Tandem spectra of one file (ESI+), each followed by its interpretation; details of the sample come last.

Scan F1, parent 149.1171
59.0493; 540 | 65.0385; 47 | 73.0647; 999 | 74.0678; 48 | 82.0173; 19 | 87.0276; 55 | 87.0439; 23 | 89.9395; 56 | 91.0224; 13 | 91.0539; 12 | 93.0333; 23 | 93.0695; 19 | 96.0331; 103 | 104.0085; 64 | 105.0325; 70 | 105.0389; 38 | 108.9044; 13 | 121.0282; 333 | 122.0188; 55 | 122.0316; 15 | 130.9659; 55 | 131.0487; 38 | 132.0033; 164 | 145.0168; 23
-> Likely formula C7H16O3 ([M+H]+, ion C7H17O3+). Class: Organooxygen compounds. (p = 0.95). RT 556 s.
Candidates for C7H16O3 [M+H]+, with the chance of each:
0.08 1-(1-methoxypropan-2-yloxy)propan-2-ol, COCC(C)OCC(C)O
0.03 2-(2-methoxypropoxy)propan-1-ol, COC(C)COC(C)CO
0.03 1-(2-methoxypropoxy)propan-2-ol, COC(C)COCC(C)O
0.86 not listed
Fragment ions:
73.0647 C4H9O+ loss of C3H8O2
65.0385 C5H5+ loss of C2H12O3
59.0493 C3H7O+ loss of C4H10O2

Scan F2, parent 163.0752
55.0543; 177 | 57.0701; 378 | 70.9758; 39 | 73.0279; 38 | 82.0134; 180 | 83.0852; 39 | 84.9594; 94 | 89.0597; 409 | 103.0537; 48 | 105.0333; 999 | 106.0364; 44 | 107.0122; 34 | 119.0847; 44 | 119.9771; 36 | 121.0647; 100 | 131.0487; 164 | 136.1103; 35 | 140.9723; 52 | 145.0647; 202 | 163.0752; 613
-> Ion formula C10H11O2+; adduct and structure open. (p = 1.00). RT 557 s.
Fragment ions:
163.0752 precursor
145.0647 C10H9O+ loss of H2O
131.0487 C9H7O+ loss of CH4O
121.0647 C8H9O+ loss of C2H2O
119.0847 C9H11+ loss of CO2
105.0333 C7H5O+ loss of C3H6O
103.0537 C8H7+ loss of C2H4O2
55.0543 C4H7+ loss of C6H4O2

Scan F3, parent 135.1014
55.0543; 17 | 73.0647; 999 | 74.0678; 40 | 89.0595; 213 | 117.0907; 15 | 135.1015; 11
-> Ion formula C6H15O3+; adduct and structure open. Class: Organooxygen compounds. (p = 1.00). RT 557 s.
Fragment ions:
135.1015 precursor
89.0595 C4H9O2+ loss of C2H6O
73.0647 C4H9O+ loss of C2H6O2

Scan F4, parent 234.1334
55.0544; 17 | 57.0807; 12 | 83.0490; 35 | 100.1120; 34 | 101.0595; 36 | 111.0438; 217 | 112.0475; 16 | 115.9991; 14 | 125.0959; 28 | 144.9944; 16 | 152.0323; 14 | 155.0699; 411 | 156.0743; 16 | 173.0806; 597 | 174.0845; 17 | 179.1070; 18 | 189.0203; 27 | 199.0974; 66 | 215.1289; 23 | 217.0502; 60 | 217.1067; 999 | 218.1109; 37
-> Ion formula C10H20NO5+; adduct and structure open. (p = 1.00). RT 565 s.
Fragment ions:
217.1067 C10H17O5+ loss of NH3
173.0806 C8H13O4+ loss of C2H7NO
155.0699 C8H11O3+ loss of C2H9NO2
111.0438 C6H7O2+ loss of C4H13NO3

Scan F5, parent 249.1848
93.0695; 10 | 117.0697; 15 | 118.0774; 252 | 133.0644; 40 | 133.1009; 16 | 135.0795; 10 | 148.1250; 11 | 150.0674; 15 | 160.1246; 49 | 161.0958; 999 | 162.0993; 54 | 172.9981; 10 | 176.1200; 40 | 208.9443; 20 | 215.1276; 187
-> Ion formula C16H25O2+; adduct and structure open. May be an in-source fragment. (p = 0.98). RT 568 s.
Fragment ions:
161.0958 C11H13O+ loss of C5H12O
118.0774 C9H10+•

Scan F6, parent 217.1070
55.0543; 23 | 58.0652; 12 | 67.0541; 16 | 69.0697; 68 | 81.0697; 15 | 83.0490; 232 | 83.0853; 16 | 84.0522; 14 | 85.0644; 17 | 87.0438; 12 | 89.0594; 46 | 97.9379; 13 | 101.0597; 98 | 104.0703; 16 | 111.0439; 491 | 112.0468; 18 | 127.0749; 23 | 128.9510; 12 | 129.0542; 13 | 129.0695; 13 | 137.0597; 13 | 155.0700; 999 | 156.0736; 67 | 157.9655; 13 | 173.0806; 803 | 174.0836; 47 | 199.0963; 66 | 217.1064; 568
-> Ion formula C10H17O5+; adduct and structure open. (p = 0.99). RT 570 s.
Fragment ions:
217.1064 precursor
199.0963 C10H15O4+ loss of H2O
173.0806 C8H13O4+ loss of C2H4O
155.0700 C8H11O3+ loss of C2H6O2
111.0439 C6H7O2+ loss of C4H10O3
101.0597 C5H9O2+ loss of C5H8O3
89.0594 C4H9O2+ loss of C6H8O3
83.0490 C5H7O+ loss of C5H10O4
69.0697 C5H9+ loss of C5H8O5

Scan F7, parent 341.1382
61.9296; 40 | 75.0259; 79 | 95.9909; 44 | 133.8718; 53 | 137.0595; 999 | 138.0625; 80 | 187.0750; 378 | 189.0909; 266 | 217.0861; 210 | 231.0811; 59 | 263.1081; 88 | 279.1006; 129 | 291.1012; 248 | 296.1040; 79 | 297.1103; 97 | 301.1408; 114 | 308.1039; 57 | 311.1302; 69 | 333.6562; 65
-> Ion formula C20H21O5+; adduct and structure open. Class: Furanoid lignans. (p = 1.00). RT 570 s.
Fragment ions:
291.1012 C19H15O3+ loss of CH6O2
279.1006 C18H15O3+ loss of C2H6O2
231.0811 C17H11O+ loss of C3H10O4
217.0861 C13H13O3+ loss of C7H8O2
189.0909 C12H13O2+ loss of C8H8O3
187.0750 C12H11O2+ loss of C8H10O3
137.0595 C8H9O2+

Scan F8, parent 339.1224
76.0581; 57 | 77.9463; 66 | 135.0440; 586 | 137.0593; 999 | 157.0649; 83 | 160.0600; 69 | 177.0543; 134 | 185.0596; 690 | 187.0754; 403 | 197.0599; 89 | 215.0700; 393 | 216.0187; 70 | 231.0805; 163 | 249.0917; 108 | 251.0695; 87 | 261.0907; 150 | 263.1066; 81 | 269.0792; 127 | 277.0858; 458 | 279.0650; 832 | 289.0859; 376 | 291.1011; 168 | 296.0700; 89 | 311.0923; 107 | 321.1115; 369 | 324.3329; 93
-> Ion formula C20H19O5+; adduct and structure open. (p = 1.00). RT 571 s.
Candidates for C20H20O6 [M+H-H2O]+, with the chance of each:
0.26 Pluviatilol, COc1cc(C2OCC3C(c4ccc5c(c4)OCO5)OCC23)ccc1O
0.04 COc1cc(CC2C(=Cc3ccc4c(c3)OCO4)COC2O)ccc1O (in silico)
0.03 COc1ccc(C2OCC3C(c4ccc5c(c4)OCO5)OCC23)cc1O
0.67 not listed
Fragment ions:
321.1115 C20H17O4+ loss of H2O
311.0923 C18H15O5+ loss of C2H4
291.1011 C19H15O3+ loss of CH4O2
289.0859 C19H13O3+ loss of CH6O2
279.0650 C17H11O4+ loss of C3H8O
277.0858 C18H13O3+ loss of C2H6O2
263.1066 C18H15O2+ loss of C2H4O3
261.0907 C18H13O2+ loss of C2H6O3
251.0695 C16H11O3+ loss of C4H8O2
231.0805 C17H11O+ loss of C3H8O4
215.0700 C13H11O3+ loss of C7H8O2
197.0599 C13H9O2+ loss of C7H10O3
187.0754 C12H11O2+ loss of C8H8O3
185.0596 C12H9O2+ loss of C8H10O3
177.0543 C10H9O3+ loss of C10H10O2
157.0649 C11H9O+ loss of C9H10O4
137.0593 C8H9O2+
135.0440 C8H7O2+

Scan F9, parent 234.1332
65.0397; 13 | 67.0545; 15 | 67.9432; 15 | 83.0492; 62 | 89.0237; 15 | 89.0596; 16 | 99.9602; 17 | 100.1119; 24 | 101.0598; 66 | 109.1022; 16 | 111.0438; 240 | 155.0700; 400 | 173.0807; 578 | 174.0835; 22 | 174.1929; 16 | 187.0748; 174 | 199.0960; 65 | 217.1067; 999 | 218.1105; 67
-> Ion formula C10H20NO5+; adduct and structure open. (p = 1.00). RT 579 s.
Fragment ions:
217.1067 C10H17O5+ loss of NH3
199.0960 C10H15O4+ loss of H2O + NH3
173.0807 C8H13O4+ loss of C2H7NO
155.0700 C8H11O3+ loss of C2H9NO2
111.0438 C6H7O2+ loss of C4H13NO3
101.0598 C5H9O2+ loss of C5H11NO3
83.0492 C5H7O+ loss of C5H13NO4

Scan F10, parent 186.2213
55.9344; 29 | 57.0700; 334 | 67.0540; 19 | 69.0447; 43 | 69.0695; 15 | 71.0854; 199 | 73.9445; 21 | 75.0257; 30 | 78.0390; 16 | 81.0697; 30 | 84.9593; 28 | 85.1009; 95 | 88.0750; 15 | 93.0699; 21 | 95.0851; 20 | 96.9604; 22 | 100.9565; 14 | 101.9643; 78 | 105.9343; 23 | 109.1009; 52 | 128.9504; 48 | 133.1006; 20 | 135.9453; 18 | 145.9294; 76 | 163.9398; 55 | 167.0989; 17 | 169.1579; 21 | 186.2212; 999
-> Ion formula C12H28N+; adduct and structure open. Class: Organonitrogen compounds. (p = 0.99). RT 579 s.
Fragment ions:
186.2212 precursor
85.1009 C6H13+ loss of C6H15N
71.0854 C5H11+ loss of C7H17N
69.0695 C5H9+ loss of C7H19N
57.0700 C4H9+ loss of C8H19N

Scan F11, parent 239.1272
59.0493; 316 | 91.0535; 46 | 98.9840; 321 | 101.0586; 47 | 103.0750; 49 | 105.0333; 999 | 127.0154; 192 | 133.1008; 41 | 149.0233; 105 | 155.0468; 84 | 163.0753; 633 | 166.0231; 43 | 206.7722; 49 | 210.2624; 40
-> Likely formula C13H18O4 ([M+H]+, ion C13H19O4+). (p = 0.95). RT 580 s.
Candidates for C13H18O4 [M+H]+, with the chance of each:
0.14 2-[2-(2-methoxyethoxy)ethoxy]-1-phenylethanone, COCCOCCOCC(=O)c1ccccc1
0.09 1-(2-hydroxypropoxy)propan-2-yl benzoate, CC(O)COCC(C)OC(=O)c1ccccc1
0.77 not listed
Fragment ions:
163.0753 C10H11O2+ loss of C3H8O2
133.1008 C10H13+ loss of C3H6O4
105.0333 C7H5O+ loss of C6H14O3
103.0750 C5H11O2+ loss of C8H8O2
101.0586 C5H9O2+ loss of C8H10O2
91.0535 C7H7+ loss of C6H12O4
59.0493 C3H7O+ loss of C10H12O3

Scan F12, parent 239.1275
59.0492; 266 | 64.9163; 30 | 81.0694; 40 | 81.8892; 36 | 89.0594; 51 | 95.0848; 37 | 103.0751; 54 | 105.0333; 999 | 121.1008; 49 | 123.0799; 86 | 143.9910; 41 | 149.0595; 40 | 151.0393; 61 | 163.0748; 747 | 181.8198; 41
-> Likely formula C13H18O4 ([M+H]+, ion C13H19O4+). (p = 0.97). RT 590 s.
Candidates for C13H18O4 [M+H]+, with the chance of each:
0.14 2-[2-(2-methoxyethoxy)ethoxy]-1-phenylethanone, COCCOCCOCC(=O)c1ccccc1
0.09 1-(2-hydroxypropoxy)propan-2-yl benzoate, CC(O)COCC(C)OC(=O)c1ccccc1
0.77 not listed
Fragment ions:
163.0748 C10H11O2+ loss of C3H8O2
151.0393 C8H7O3+ loss of C5H12O
149.0595 C9H9O2+ loss of C4H10O2
123.0799 C8H11O+ loss of C5H8O3
121.1008 C9H13+ loss of C4H6O4
105.0333 C7H5O+ loss of C6H14O3
103.0751 C5H11O2+ loss of C8H8O2
89.0594 C4H9O2+ loss of C9H10O2
81.0694 C6H9+ loss of C7H10O4
59.0492 C3H7O+ loss of C10H12O3

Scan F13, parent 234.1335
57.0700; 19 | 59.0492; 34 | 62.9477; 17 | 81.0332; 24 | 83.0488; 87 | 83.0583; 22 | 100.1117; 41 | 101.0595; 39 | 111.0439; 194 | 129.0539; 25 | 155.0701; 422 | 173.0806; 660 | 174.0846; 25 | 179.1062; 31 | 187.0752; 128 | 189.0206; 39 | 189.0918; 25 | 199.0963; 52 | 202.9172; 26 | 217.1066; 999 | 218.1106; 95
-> Ion formula C10H20NO5+; adduct and structure open. (p = 1.00). RT 591 s.
Fragment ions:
217.1066 C10H17O5+ loss of NH3
199.0963 C10H15O4+ loss of H2O + NH3
173.0806 C8H13O4+ loss of C2H7NO
155.0701 C8H11O3+ loss of C2H9NO2
111.0439 C6H7O2+ loss of C4H13NO3
83.0488 C5H7O+ loss of C5H13NO4

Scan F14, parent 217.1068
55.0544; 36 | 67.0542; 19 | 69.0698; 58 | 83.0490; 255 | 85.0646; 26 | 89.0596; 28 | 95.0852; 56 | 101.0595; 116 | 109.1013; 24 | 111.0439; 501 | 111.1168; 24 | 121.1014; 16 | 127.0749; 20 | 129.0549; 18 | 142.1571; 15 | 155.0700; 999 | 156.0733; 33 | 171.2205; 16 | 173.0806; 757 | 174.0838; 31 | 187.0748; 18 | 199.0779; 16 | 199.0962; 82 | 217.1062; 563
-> Ion formula C10H17O5+; adduct and structure open. (p = 0.99). RT 591 s.
Fragment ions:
217.1062 precursor
199.0962 C10H15O4+ loss of H2O
173.0806 C8H13O4+ loss of C2H4O
155.0700 C8H11O3+ loss of C2H6O2
111.0439 C6H7O2+ loss of C4H10O3
101.0595 C5H9O2+ loss of C5H8O3
95.0852 C7H11+ loss of C3H6O5
83.0490 C5H7O+ loss of C5H10O4
69.0698 C5H9+ loss of C5H8O5

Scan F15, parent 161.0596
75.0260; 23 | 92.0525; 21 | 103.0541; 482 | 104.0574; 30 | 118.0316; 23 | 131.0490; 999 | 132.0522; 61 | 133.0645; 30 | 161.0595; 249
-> Ion formula C10H9O2+; adduct and structure open. (p = 1.00). RT 599 s.
Fragment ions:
161.0595 precursor
131.0490 C9H7O+ loss of CH2O
103.0541 C8H7+ loss of C2H2O2

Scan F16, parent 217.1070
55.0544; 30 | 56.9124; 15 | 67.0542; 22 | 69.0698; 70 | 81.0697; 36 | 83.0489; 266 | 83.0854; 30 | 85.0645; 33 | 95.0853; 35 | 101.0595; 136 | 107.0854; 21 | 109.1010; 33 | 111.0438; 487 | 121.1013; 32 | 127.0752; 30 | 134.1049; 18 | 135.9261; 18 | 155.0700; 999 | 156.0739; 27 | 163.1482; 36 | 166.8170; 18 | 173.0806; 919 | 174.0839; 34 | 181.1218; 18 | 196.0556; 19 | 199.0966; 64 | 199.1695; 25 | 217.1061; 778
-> Ion formula C10H17O5+; adduct and structure open. (p = 0.93). RT 602 s.
Fragment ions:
217.1061 precursor
199.0966 C10H15O4+ loss of H2O
173.0806 C8H13O4+ loss of C2H4O
155.0700 C8H11O3+ loss of C2H6O2
111.0438 C6H7O2+ loss of C4H10O3
101.0595 C5H9O2+ loss of C5H8O3
83.0489 C5H7O+ loss of C5H10O4
69.0698 C5H9+ loss of C5H8O5

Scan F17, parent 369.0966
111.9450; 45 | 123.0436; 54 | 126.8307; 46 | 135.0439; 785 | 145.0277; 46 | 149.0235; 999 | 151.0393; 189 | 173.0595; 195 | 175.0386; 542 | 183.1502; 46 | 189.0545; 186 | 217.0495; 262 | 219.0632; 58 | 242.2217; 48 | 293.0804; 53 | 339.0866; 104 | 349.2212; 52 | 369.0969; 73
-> Ion formula C20H17O7+; adduct and structure open. (p = 1.00). RT 605 s.
Fragment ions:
369.0969 precursor
339.0866 C19H15O6+ loss of CH2O
293.0804 C18H13O4+ loss of C2H4O3
217.0495 C12H9O4+ loss of C8H8O3
189.0545 C11H9O3+ loss of C9H8O4
175.0386 C10H7O3+ loss of C10H10O4
173.0595 C11H9O2+ loss of C9H8O5
151.0393 C8H7O3+
149.0235 C8H5O3+
145.0277 C9H5O2+
135.0439 C8H7O2+
123.0436 C7H7O2+

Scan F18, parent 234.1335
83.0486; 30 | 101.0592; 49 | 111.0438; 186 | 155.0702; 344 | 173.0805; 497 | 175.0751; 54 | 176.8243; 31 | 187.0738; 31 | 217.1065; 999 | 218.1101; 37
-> Ion formula C10H20NO5+; adduct and structure open. (p = 1.00). RT 607 s.
Fragment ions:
217.1065 C10H17O5+ loss of NH3
173.0805 C8H13O4+ loss of C2H7NO
155.0702 C8H11O3+ loss of C2H9NO2
111.0438 C6H7O2+ loss of C4H13NO3
101.0592 C5H9O2+ loss of C5H11NO3

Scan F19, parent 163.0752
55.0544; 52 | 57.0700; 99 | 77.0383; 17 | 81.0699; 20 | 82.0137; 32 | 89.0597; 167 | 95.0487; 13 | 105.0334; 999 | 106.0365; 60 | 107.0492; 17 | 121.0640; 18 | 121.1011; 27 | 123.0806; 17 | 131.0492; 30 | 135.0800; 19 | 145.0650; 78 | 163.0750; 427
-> Ion formula C10H11O2+; adduct and structure open. (p = 1.00). RT 609 s.
Fragment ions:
163.0750 precursor
145.0650 C10H9O+ loss of H2O
105.0334 C7H5O+ loss of C3H6O
55.0544 C4H7+ loss of C6H4O2

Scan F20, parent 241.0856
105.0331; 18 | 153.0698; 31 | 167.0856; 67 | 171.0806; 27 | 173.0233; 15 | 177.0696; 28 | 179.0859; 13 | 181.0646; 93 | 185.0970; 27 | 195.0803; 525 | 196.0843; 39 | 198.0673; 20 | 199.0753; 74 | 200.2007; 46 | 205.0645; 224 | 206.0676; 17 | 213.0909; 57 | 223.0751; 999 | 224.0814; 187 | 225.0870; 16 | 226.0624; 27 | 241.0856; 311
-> Ion formula C15H13O3+; adduct and structure open. (p = 1.00). RT 611 s.
Fragment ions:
241.0856 precursor
223.0751 C15H11O2+ loss of H2O
213.0909 C14H13O2+ loss of CO
205.0645 C15H9O+ loss of 2 H2O
199.0753 C13H11O2+ loss of C2H2O
195.0803 C14H11O+ loss of CH2O2
181.0646 C13H9O+ loss of C2H4O2
167.0856 C13H11+ loss of C2H2O3

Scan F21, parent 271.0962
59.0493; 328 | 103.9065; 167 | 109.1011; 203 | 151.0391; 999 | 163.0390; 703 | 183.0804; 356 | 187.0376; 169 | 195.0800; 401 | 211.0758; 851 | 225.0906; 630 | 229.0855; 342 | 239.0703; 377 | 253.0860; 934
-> Ion formula C16H15O4+; adduct and structure open. (p = 0.99). RT 612 s.
Fragment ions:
253.0860 C16H13O3+ loss of H2O
239.0703 C15H11O3+ loss of CH4O
229.0855 C14H13O3+ loss of C2H2O
225.0906 C15H13O2+ loss of CH2O2
211.0758 C14H11O2+ loss of C2H4O2
195.0800 C14H11O+ loss of C2H4O3
183.0804 C13H11O+ loss of C3H4O3
163.0390 C9H7O3+ loss of C7H8O
151.0391 C8H7O3+ loss of C8H8O
59.0493 C3H7O+

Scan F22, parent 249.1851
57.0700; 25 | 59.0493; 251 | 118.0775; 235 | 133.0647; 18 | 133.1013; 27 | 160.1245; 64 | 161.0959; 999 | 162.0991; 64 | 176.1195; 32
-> Ion formula C16H25O2+; adduct and structure open. May be an in-source fragment. (p = 0.98). RT 614 s.
Fragment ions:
161.0959 C11H13O+ loss of C5H12O
118.0775 C9H10+•
59.0493 C3H7O+ loss of C13H18O

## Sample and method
Listed for the study as a whole: Aspergillaceae sp., Meruliaceae sp.
MS platform: Q Exactive Plus
Preparation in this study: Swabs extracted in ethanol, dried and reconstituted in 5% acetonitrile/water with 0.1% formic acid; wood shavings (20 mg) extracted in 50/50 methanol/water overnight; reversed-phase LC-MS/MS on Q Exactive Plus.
Extract: ethanol swab extract
Method: reverse phase LC-MS/MS, Q Exactive Plus
Material: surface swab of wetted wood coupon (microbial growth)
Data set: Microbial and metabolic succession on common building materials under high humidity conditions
